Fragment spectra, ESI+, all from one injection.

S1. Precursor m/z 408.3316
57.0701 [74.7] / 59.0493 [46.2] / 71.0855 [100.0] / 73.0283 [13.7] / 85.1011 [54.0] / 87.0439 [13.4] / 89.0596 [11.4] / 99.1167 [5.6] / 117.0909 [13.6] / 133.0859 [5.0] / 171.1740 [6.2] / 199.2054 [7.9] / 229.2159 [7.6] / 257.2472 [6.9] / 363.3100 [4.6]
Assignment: Ion C21H46NO6+, likely [M+NH4]+ of C21H42O6; structure open. Elutes at 478 s.
Fragment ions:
  57.0701: C4H9+
  59.0493: C3H7O+
  71.0855: C5H11+
  73.0283: C3H5O2+
  85.1011: C6H13+
  87.0439: C4H7O2+
  99.1167: C7H15+
  117.0909: C6H13O2+
  171.1740: C11H23O+
  199.2054: C13H27O+
  229.2159: C14H29O2+ (loss of C7H17NO4)
  257.2472: C16H33O2+ (loss of C5H13NO4)
  363.3100: C20H43O5+ (loss of CH3NO)

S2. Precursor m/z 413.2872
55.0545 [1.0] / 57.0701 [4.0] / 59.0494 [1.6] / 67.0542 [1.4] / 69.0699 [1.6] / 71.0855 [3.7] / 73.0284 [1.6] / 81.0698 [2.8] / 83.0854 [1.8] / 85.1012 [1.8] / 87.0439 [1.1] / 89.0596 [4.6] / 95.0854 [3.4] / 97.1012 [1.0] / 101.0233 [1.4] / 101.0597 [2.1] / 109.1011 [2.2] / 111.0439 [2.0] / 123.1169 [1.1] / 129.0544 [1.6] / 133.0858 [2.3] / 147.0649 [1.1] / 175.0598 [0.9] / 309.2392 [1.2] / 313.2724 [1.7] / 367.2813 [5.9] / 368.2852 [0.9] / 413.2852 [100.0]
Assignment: Ion C21H42NaO6+, likely [M+Na]+ of C21H42O6; structure open. This ion alone may not settle the call. Elutes at 479 s.
Fragment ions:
  55.0545: C4H7+
  57.0701: C4H9+
  59.0494: C3H7O+
  67.0542: C5H7+
  69.0699: C5H9+
  71.0855: C5H11+
  73.0284: C3H5O2+
  81.0698: C6H9+
  83.0854: C6H11+
  85.1012: C6H13+
  87.0439: C4H7O2+
  95.0854: C7H11+
  97.1012: C7H13+
  101.0233: C4H5O3+
  101.0597: C5H9O2+
  109.1011: C8H13+
  111.0439: C6H7O2+
  123.1169: C9H15+
  129.0544: C6H9O3+
  147.0649: C6H11O4+
  175.0598: C7H11O5+
  309.2392: C17H34NaO3+ (loss of C4H8O3)
  313.2724: C19H37O3+ (loss of C2H5NaO3)
  367.2813: C20H40NaO4+ (loss of CH2O2)
  413.2852: precursor

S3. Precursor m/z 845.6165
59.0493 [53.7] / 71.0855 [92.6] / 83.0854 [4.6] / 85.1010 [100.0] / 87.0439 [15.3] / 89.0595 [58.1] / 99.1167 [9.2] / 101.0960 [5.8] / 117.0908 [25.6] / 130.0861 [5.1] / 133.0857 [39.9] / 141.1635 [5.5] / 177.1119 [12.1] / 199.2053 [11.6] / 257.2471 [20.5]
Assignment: Composition C43H89O15+; not identified further. Class: Organooxygen compounds. Elutes at 482 s.
Fragment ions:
  59.0493: C3H7O+
  71.0855: C5H11+
  83.0854: C6H11+
  85.1010: C6H13+
  87.0439: C4H7O2+
  89.0595: C4H9O2+
  99.1167: C7H15+
  101.0960: C6H13O+
  117.0908: C6H13O2+
  141.1635: C10H21+
  177.1119: C8H17O4+
  199.2053: C13H27O+
  257.2471: C16H33O2+

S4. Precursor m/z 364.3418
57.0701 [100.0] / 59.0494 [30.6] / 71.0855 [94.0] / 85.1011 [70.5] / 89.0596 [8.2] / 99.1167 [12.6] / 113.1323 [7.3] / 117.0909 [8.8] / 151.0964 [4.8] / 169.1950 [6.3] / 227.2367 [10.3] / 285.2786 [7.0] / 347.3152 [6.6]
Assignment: Ion C20H46NO4+, likely [M+NH4]+ of C20H42O4; structure open. Class: Organooxygen compounds. Elutes at 489 s.
Fragment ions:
  57.0701: C4H9+
  59.0494: C3H7O+
  71.0855: C5H11+
  85.1011: C6H13+
  99.1167: C7H15+
  113.1323: C8H17+
  117.0909: C6H13O2+
  151.0964: C6H15O4+
  169.1950: C12H25+ (loss of C8H21NO4)
  285.2786: C18H37O2+ (loss of C2H9NO2)
  347.3152: C20H43O4+ (loss of NH3)

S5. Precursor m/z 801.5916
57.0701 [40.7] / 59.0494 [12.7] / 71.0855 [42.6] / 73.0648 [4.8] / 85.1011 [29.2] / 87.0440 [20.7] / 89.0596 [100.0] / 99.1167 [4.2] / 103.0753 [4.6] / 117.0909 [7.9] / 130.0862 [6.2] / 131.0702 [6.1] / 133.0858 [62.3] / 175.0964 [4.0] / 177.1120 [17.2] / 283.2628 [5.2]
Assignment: Composition C41H85O14+; not identified further. Class: Organooxygen compounds. Elutes at 494 s.
Fragment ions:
  57.0701: C4H9+
  59.0494: C3H7O+
  71.0855: C5H11+
  73.0648: C4H9O+
  85.1011: C6H13+
  87.0440: C4H7O2+
  89.0596: C4H9O2+
  99.1167: C7H15+
  103.0753: C5H11O2+
  117.0909: C6H13O2+
  131.0702: C6H11O3+
  175.0964: C8H15O4+
  177.1120: C8H17O4+
  283.2628: C18H35O2+

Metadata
Source given for the study: built environment
Mass spectrometer: Q Exactive
This injection: method: C18 positive ESI Q Exactive Plus; setting: office building; surface location: water_fountain; extract: 50% ethanol; material: metal surface swab
Dataset: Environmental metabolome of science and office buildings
